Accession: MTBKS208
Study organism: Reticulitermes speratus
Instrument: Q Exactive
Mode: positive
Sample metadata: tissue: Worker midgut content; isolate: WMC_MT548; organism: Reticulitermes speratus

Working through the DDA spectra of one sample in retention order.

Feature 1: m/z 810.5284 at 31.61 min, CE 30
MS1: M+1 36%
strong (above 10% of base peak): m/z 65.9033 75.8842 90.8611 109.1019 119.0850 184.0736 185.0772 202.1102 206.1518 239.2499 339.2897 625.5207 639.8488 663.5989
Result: Assigned ions: 625.5207 C41H69O4+, 339.2897 C21H39O3+, 184.0736 C5H15NO4P+, 109.1019 C8H13+. [M+H]+ of PS 38:5, C44H76NO10P.

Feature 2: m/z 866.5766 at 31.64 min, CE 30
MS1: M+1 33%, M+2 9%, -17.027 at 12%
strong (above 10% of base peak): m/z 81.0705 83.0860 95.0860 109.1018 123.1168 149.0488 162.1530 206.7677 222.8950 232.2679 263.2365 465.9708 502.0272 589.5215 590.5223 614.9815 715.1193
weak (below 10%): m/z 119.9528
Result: Fragment formulas: 589.5215 C38H69O4+, 81.0705 C6H9+. Fragments are those of a phosphatidylinositol. Mass fits PI 35:2, C44H81O13P, as [M+NH4]+.

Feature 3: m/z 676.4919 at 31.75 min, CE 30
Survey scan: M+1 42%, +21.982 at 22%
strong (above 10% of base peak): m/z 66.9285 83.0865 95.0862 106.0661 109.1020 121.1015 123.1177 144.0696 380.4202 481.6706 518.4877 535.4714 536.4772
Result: Assigned ions: 123.1177 C9H15+, 121.1015 C9H13+, 109.1020 C8H13+, 106.0661 C7H8N+, 95.0862 C7H11+, 83.0865 C6H11+. phosphatidylethanolamine; PE 31:1; C36H70NO8P; [M+H]+.

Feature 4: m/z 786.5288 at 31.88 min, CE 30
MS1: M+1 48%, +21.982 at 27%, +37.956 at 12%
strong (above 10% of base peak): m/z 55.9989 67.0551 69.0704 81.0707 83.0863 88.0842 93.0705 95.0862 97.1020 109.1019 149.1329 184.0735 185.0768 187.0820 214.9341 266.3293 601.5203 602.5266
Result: Assigned ions: 601.5203 C39H69O4+, 95.0862 C7H11+, 81.0707 C6H9+, 67.0551 C5H7+. [M+H]+ of PS 36:3, C42H76NO10P (rule-based lipid annotation). Sum composition; the individual chains are not resolved.

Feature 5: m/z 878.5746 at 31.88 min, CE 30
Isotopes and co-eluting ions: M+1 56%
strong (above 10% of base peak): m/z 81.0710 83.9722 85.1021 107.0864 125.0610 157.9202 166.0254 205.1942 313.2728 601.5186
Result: Fragment formulas: 125.0610 C7H9O2+, 107.0864 C8H11+, 85.1021 C6H13+, 81.0710 C6H9+. Precursor ion composition C45H85NO13P+; no structure assigned.

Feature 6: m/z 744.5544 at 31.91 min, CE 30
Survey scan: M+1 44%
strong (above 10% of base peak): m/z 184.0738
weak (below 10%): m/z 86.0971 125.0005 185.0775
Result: Assigned ions: 184.0738 C5H15NO4P+, 86.0971 C5H12N+. Ion formula C41H79NO8P+; adduct and structure open.

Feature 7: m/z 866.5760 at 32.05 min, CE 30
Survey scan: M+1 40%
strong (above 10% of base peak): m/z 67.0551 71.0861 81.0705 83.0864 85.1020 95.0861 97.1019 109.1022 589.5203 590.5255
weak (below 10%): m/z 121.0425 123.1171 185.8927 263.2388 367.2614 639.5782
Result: Assigned ions: 589.5203 C38H69O4+, 109.1022 C8H13+, 95.0861 C7H11+, 81.0705 C6H9+. Fragments are those of a phosphatidylinositol. Mass fits PI 35:2, C44H81O13P, as [M+NH4]+.

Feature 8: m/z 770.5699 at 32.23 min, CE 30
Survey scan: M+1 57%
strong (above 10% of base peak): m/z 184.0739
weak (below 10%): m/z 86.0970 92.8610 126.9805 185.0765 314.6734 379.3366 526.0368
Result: Fragments: 184.0739 C5H15NO4P+, 86.0970 C5H12N+. Ion formula C43H81NO8P+; adduct and structure open.

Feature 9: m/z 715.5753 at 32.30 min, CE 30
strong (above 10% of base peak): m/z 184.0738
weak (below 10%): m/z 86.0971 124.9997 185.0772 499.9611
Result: Assigned ions: 184.0738 C5H15NO4P+, 86.0971 C5H12N+. sphingomyelin; SM 35:2;O2; C40H79N2O6P; [M+H]+.

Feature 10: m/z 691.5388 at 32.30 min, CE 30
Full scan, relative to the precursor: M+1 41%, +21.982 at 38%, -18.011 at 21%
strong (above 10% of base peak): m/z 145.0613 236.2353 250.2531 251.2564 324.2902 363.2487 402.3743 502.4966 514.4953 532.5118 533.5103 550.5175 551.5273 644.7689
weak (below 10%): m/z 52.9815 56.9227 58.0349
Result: [M+H]+ of PE-Cer 35:1;O3, C37H75N2O7P.

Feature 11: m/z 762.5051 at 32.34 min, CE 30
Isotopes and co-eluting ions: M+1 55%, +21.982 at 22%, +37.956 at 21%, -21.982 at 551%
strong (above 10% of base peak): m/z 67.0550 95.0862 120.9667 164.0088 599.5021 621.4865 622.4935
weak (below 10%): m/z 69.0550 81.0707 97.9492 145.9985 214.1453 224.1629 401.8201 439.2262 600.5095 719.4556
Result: Main product ions: 622.4935 C35H70NNaO4P+, 599.5021 C37H68NaO4+, 164.0088 C2H8NNaO4P+, 67.0550 C5H7+. C41H74NNaO8P+; most likely C41H74NO8P as [M+Na]+. No structure assigned.

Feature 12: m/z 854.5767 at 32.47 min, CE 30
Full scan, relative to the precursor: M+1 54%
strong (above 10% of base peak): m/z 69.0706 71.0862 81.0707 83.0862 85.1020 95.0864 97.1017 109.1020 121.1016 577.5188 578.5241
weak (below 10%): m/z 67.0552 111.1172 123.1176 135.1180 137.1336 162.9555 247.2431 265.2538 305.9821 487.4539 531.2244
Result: Main product ions: 109.1020 C8H13+, 95.0864 C7H11+, 85.1020 C6H13+, 83.0862 C6H11+, 81.0707 C6H9+, 71.0862 C5H11+. PI 34:1, C43H81O13P, [M+NH4]+; phosphatidylinositol by its class-specific fragments. Only the total of carbons and double bonds is known.
